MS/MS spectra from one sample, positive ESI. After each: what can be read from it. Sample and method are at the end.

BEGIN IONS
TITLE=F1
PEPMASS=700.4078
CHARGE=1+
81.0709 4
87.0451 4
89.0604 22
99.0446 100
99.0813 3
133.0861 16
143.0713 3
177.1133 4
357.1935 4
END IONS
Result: Likely formula C32H58O15 ([M+NH4]+, ion C32H62NO15+). (p = 0.99). Eluted at 282 s.
Assigned peaks: 357.1935 = C18H29O7+; 133.0861 = C6H13O3+; 99.0446 = C5H7O2+; 89.0604 = C4H9O2+

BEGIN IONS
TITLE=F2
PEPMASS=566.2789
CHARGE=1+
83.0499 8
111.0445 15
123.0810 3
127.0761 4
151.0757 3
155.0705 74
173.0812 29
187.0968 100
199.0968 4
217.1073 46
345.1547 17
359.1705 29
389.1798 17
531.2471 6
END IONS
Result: Likely formula C25H40O13 ([M+NH4]+, ion C25H44NO13+). (p = 0.98). Eluted at 284 s.
Assigned peaks: 531.2471 = C25H39O12+ loss of H2O + NH3; 359.1705 = C17H27O8+; 345.1547 = C16H25O8+; 217.1073 = C10H17O5+; 187.0968 = C9H15O4+; 173.0812 = C8H13O4+; 155.0705 = C8H11O3+; 111.0445 = C6H7O2+; 83.0499 = C5H7O+

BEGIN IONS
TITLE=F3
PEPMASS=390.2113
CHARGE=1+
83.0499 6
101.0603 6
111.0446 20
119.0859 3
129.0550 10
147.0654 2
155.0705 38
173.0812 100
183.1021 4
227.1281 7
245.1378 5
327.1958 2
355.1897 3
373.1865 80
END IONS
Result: Likely formula C18H28O8 ([M+NH4]+, ion C18H32NO8+). (p = 1.00). Eluted at 295 s.
Possible structures for C18H28O8 [M+NH4]+ (probability): O=C1CCCCC(=O)OCCOC(=O)CCCCC(=O)OCCCCO1 (in silico) 11%; not listed 89%
Assigned peaks: 373.1865 = C18H29O8+ loss of NH3; 227.1281 = C12H19O4+; 173.0812 = C8H13O4+; 155.0705 = C8H11O3+; 129.0550 = C6H9O3+; 111.0446 = C6H7O2+; 101.0603 = C5H9O2+; 83.0499 = C5H7O+

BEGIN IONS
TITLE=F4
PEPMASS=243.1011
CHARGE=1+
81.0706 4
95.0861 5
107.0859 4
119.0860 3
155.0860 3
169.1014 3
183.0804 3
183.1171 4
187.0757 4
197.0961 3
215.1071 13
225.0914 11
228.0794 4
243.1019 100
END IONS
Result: Ion formula C15H15O3+; adduct and structure open. (p = 1.00). Eluted at 296 s.
Assigned peaks: 243.1019 = precursor; 228.0794 = C14H12O3+•; 225.0914 = C15H13O2+ loss of H2O; 215.1071 = C14H15O2+ loss of CO; 197.0961 = C14H13O+ loss of CH2O2; 187.0757 = C12H11O2+ loss of C3H4O; 183.0804 = C13H11O+ loss of C2H4O2; 169.1014 = C13H13+ loss of C2H2O3; 155.0860 = C12H11+ loss of C3H4O3; 119.0860 = C9H11+; 107.0859 = C8H11+; 95.0861 = C7H11+; 81.0706 = C6H9+

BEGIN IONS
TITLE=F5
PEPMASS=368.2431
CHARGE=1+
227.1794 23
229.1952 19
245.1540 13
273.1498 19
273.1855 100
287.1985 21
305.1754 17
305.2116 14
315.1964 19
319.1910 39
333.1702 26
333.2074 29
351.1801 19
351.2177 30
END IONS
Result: Likely formula C20H30O5 ([M+NH4]+, ion C20H34NO5+). (p = 0.98). Eluted at 297 s.
Assigned peaks: 351.2177 = C20H31O5+ loss of NH3; 333.2074 = C20H29O4+ loss of H2O + NH3; 319.1910 = C19H27O4+ loss of CH7NO; 315.1964 = C20H27O3+ loss of 2 H2O + NH3; 305.2116 = C19H29O3+ loss of CH5NO2; 305.1754 = C18H25O4+ loss of C2H9NO; 273.1855 = C18H25O2+ loss of C2H9NO3; 273.1498 = C17H21O3+ loss of C3H13NO2; 229.1952 = C17H25+; 227.1794 = C17H23+

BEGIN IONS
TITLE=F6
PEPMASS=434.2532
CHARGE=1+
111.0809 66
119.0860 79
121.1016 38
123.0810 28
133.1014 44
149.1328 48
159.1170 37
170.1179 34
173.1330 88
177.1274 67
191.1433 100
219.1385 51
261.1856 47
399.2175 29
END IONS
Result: Ion formula C24H36NO6+; adduct and structure open. (p = 0.95). Eluted at 300 s.
Assigned peaks: 399.2175 = C24H31O5+ loss of H2O + NH3; 261.1856 = C17H25O2+; 219.1385 = C14H19O2+; 191.1433 = C13H19O+; 177.1274 = C12H17O+; 173.1330 = C13H17+; 170.1179 = C9H16NO2+; 159.1170 = C12H15+; 149.1328 = C11H17+; 133.1014 = C10H13+; 123.0810 = C8H11O+; 121.1016 = C9H13+; 119.0860 = C9H11+; 111.0809 = C7H11O+

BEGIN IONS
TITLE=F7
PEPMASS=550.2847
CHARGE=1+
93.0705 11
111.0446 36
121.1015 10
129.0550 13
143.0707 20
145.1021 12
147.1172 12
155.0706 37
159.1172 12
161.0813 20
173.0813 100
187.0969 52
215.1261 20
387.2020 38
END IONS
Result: Likely formula C25H40O12 ([M+NH4]+, ion C25H44NO12+). (p = 0.90). Eluted at 300 s.
Assigned peaks: 387.2020 = C19H31O8+; 187.0969 = C9H15O4+; 173.0813 = C8H13O4+; 161.0813 = C7H13O4+; 159.1172 = C12H15+; 155.0706 = C8H11O3+; 147.1172 = C11H15+; 145.1021 = C11H13+; 143.0707 = C7H11O3+; 129.0550 = C6H9O3+; 121.1015 = C9H13+; 111.0446 = C6H7O2+; 93.0705 = C7H9+

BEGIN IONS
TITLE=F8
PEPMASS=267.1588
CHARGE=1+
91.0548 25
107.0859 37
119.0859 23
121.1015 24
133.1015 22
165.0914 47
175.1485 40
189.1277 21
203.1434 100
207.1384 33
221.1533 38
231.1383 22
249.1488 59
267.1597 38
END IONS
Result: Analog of parthenolide (C=C1C(=O)OC2C1CCC(C)=CCCC1(C)OC21); mass difference +18.0106, +H2O. That gives C15H23O4+. Suggests water added: a hydrated form, or a less dehydrated ion of the same compound. The formula is firmer than the structure. Eluted at 301 s.
Assigned peaks: 267.1597 = precursor; 249.1488 = C15H21O3+ loss of H2O; 231.1383 = C15H19O2+ loss of 2 H2O; 207.1384 = C13H19O2+ loss of C2H4O2; 203.1434 = C14H19O+ loss of CH2O2 + H2O; 189.1277 = C13H17O+ loss of C2H6O3; 175.1485 = C13H19+ loss of C2H4O4; 165.0914 = C10H13O2+; 133.1015 = C10H13+; 121.1015 = C9H13+; 119.0859 = C9H11+; 107.0859 = C8H11+; 91.0548 = C7H7+

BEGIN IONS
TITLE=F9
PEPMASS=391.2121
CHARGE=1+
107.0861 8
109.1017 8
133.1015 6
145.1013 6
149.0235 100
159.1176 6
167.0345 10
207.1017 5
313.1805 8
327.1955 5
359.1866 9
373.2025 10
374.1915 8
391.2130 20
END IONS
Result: Ion formula C22H31O6+; adduct and structure open. (p = 1.00). Eluted at 301 s.
Assigned peaks: 391.2130 = precursor; 373.2025 = C22H29O5+ loss of H2O; 359.1866 = C21H27O5+ loss of CH4O; 327.1955 = C21H27O3+ loss of CH2O2 + H2O; 313.1805 = C20H25O3+ loss of C2H6O3; 207.1017 = C12H15O3+; 167.0345 = C8H7O4+; 159.1176 = C12H15+; 149.0235 = C8H5O3+; 145.1013 = C11H13+; 133.1015 = C10H13+; 109.1017 = C8H13+; 107.0861 = C8H11+

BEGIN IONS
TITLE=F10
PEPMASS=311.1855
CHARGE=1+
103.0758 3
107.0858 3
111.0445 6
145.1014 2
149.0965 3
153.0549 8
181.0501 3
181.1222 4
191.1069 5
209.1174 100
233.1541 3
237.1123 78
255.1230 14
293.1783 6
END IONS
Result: Ion formula probably C17H27O5+. (p = 0.83). Eluted at 304 s.
Assigned peaks: 255.1230 = C13H19O5+ loss of C4H8; 237.1123 = C13H17O4+ loss of C4H10O; 209.1174 = C12H17O3+; 191.1069 = C12H15O2+; 153.0549 = C8H9O3+; 111.0445 = C6H7O2+

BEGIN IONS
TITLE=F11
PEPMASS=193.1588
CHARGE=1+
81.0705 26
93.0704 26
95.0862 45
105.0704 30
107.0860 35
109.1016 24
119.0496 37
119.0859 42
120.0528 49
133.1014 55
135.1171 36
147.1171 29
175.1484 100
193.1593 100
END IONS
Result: Ion formula C13H21O+; adduct and structure open. Possibly formed in the source. (p = 1.00). Eluted at 305 s.
Assigned peaks: 193.1593 = precursor; 175.1484 = C13H19+ loss of H2O; 147.1171 = C11H15+ loss of C2H6O; 135.1171 = C10H15+ loss of C3H6O; 133.1014 = C10H13+ loss of C3H8O; 119.0859 = C9H11+ loss of C4H10O; 109.1016 = C8H13+ loss of C5H8O; 107.0860 = C8H11+ loss of C5H10O; 105.0704 = C8H9+ loss of C5H12O; 95.0862 = C7H11+ loss of C6H10O; 93.0704 = C7H9+; 81.0705 = C6H9+

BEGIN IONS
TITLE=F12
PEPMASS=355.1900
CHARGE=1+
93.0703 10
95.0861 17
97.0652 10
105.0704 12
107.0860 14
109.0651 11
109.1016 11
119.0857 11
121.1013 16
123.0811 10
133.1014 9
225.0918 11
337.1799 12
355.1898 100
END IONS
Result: Ion formula C22H27O4+; adduct and structure open. (p = 1.00). Eluted at 308 s.
Assigned peaks: 355.1898 = precursor; 337.1799 = C22H25O3+ loss of H2O; 225.0918 = C15H13O2+; 133.1014 = C10H13+; 123.0811 = C8H11O+; 121.1013 = C9H13+; 119.0857 = C9H11+; 109.1016 = C8H13+; 109.0651 = C7H9O+; 107.0860 = C8H11+; 105.0704 = C8H9+; 97.0652 = C6H9O+; 95.0861 = C7H11+; 93.0703 = C7H9+

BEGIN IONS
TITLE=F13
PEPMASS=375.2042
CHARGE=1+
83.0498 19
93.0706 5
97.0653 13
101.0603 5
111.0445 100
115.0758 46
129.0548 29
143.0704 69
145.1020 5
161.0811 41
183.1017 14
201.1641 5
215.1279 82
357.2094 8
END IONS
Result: Likely formula C18H30O8 ([M+H]+, ion C18H31O8+). (p = 0.96). Eluted at 312 s.
Possible structures for C18H30O8 [M+H]+ (probability): COC(=O)CCCCC(=O)OCCCCOC(=O)CCCCC(=O)OC 16%; not listed 84%
Assigned peaks: 215.1279 = C11H19O4+; 201.1641 = C15H21+; 183.1017 = C10H15O3+; 161.0811 = C7H13O4+; 145.1020 = C11H13+; 143.0704 = C7H11O3+; 129.0548 = C6H9O3+; 115.0758 = C6H11O2+; 111.0445 = C6H7O2+; 101.0603 = C5H9O2+; 97.0653 = C6H9O+; 93.0706 = C7H9+; 83.0498 = C5H7O+

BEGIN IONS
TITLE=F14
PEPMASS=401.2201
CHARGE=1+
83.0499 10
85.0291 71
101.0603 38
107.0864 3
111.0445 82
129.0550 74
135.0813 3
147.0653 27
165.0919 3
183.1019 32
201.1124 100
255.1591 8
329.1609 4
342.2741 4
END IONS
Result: Ion formula C20H33O8+; adduct and structure open. Class: Carboxylic acids and derivatives. (p = 1.00). Eluted at 318 s.
Assigned peaks: 255.1591 = C14H23O4+; 201.1124 = C10H17O4+; 183.1019 = C10H15O3+; 147.0653 = C6H11O4+; 129.0550 = C6H9O3+; 111.0445 = C6H7O2+; 101.0603 = C5H9O2+; 85.0291 = C4H5O2+; 83.0499 = C5H7O+

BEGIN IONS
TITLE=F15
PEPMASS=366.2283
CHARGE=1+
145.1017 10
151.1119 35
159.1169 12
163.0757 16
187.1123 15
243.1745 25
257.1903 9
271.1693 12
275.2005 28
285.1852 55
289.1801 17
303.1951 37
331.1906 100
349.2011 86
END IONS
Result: Likely formula C20H28O5 ([M+NH4]+, ion C20H32NO5+). Class: Prenol lipids. (p = 0.94). Eluted at 321 s.
Assigned peaks: 349.2011 = C20H29O5+ loss of NH3; 331.1906 = C20H27O4+ loss of H2O + NH3; 289.1801 = C18H25O3+ loss of C2H7NO2; 285.1852 = C19H25O2+ loss of CH7NO3; 275.2005 = C18H27O2+ loss of C2H5NO3; 271.1693 = C18H23O2+ loss of C2H9NO3; 257.1903 = C18H25O+; 243.1745 = C17H23O+; 187.1123 = C13H15O+; 163.0757 = C10H11O2+; 159.1169 = C12H15+; 151.1119 = C10H15O+; 145.1017 = C11H13+

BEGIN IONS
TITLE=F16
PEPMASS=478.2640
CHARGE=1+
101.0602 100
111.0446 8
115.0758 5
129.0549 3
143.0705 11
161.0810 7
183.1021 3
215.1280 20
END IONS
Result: Likely formula C22H36O10 ([M+NH4]+, ion C22H40NO10+). Class: Carboxylic acids and derivatives. (p = 0.97). Eluted at 323 s.
Assigned peaks: 215.1280 = C11H19O4+; 161.0810 = C7H13O4+; 143.0705 = C7H11O3+; 115.0758 = C6H11O2+; 111.0446 = C6H7O2+; 101.0602 = C5H9O2+

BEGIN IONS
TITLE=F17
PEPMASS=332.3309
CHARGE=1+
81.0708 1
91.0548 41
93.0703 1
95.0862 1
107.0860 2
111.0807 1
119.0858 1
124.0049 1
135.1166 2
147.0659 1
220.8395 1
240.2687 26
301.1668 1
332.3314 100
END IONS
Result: Ion formula C23H42N+; adduct and structure open. (p = 1.00). Eluted at 326 s.
Assigned peaks: 332.3314 = precursor; 240.2687 = C16H34N+ loss of C7H8; 135.1166 = C10H15+; 107.0860 = C8H11+; 91.0548 = C7H7+

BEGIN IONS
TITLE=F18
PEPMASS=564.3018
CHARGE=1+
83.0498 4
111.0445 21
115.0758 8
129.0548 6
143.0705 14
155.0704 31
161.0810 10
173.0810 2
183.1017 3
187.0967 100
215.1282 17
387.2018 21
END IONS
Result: Likely formula C26H42O12 ([M+NH4]+, ion C26H46NO12+). (p = 0.98). Eluted at 334 s.
Assigned peaks: 387.2018 = C19H31O8+; 215.1282 = C11H19O4+; 187.0967 = C9H15O4+; 161.0810 = C7H13O4+; 155.0704 = C8H11O3+; 143.0705 = C7H11O3+; 129.0548 = C6H9O3+; 115.0758 = C6H11O2+; 111.0445 = C6H7O2+; 83.0498 = C5H7O+

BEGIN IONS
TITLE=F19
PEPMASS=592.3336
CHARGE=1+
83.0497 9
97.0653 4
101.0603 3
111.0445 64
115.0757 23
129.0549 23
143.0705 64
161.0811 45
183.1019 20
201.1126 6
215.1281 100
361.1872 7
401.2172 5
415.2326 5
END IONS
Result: Likely formula C28H46O12 ([M+NH4]+, ion C28H50NO12+). (p = 0.98). Eluted at 358 s.
Assigned peaks: 415.2326 = C21H35O8+; 401.2172 = C20H33O8+; 361.1872 = C17H29O8+; 215.1281 = C11H19O4+; 201.1126 = C10H17O4+; 183.1019 = C10H15O3+; 161.0811 = C7H13O4+; 143.0705 = C7H11O3+; 129.0549 = C6H9O3+; 115.0757 = C6H11O2+; 111.0445 = C6H7O2+; 97.0653 = C6H9O+; 83.0497 = C5H7O+

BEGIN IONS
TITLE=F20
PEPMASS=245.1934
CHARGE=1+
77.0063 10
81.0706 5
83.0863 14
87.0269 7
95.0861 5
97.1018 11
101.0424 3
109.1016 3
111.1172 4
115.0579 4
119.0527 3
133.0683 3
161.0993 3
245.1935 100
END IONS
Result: Likely formula C14H28OS ([M+H]+, ion C14H29OS+). (p = 0.90). Eluted at 367 s.
Assigned peaks: 245.1935 = precursor; 161.0993 = C8H17OS+ loss of C6H12; 133.0683 = C6H13OS+; 119.0527 = C5H11OS+; 115.0579 = C6H11S+; 111.1172 = C8H15+; 109.1016 = C8H13+; 101.0424 = C5H9S+; 97.1018 = C7H13+; 95.0861 = C7H11+; 87.0269 = C4H7S+; 83.0863 = C6H11+; 81.0706 = C6H9+; 77.0063 = C2H5OS+

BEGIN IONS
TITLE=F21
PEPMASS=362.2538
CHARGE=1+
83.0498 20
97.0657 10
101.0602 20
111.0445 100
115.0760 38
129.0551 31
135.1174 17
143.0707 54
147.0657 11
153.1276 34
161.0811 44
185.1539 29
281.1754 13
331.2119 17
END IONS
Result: Likely formula C18H32O6 ([M+NH4]+, ion C18H36NO6+). (p = 1.00). Eluted at 388 s.
Assigned peaks: 331.2119 = C17H31O6+ loss of CH5N; 281.1754 = C16H25O4+ loss of C2H11NO2; 185.1539 = C11H21O2+; 161.0811 = C7H13O4+; 153.1276 = C10H17O+; 147.0657 = C6H11O4+; 143.0707 = C7H11O3+; 135.1174 = C10H15+; 129.0551 = C6H9O3+; 115.0760 = C6H11O2+; 111.0445 = C6H7O2+; 101.0602 = C5H9O2+; 97.0657 = C6H9O+; 83.0498 = C5H7O+

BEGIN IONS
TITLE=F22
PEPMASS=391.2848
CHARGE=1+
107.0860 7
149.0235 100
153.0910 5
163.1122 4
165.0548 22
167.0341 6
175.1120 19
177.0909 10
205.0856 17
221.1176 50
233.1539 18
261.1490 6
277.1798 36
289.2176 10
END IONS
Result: Likely formula C24H38O4 ([M+H]+, ion C24H39O4+). (p = 0.92). Eluted at 417 s.
Assigned peaks: 289.2176 = C19H29O2+; 277.1798 = C17H25O3+; 261.1490 = C16H21O3+; 233.1539 = C15H21O2+; 221.1176 = C13H17O3+; 177.0909 = C11H13O2+; 175.1120 = C12H15O+; 167.0341 = C8H7O4+; 165.0548 = C9H9O3+; 153.0910 = C9H13O2+; 149.0235 = C8H5O3+; 107.0860 = C8H11+

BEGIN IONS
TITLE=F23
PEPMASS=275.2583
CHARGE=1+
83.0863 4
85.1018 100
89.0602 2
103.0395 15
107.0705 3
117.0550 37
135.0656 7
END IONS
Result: Ion formula probably C16H35O3+. (p = 0.82). Eluted at 444 s.
Possible structures for C16H34O3 [M+H]+ (probability): 2-(2-dodecoxyethoxy)ethanol, CCCCCCCCCCCCOCCOCCO 26%; not listed 74%
Assigned peaks: 85.1018 = C6H13+; 83.0863 = C6H11+

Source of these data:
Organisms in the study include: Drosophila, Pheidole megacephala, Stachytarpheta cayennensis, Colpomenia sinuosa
Acquired on: Q Exactive
Method: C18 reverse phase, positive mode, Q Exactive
Extract: methanol (100%)
Material: seawater dissolved organic matter
Latitude and longitude as deposited: 21.59 N, 157.96 W
Dataset: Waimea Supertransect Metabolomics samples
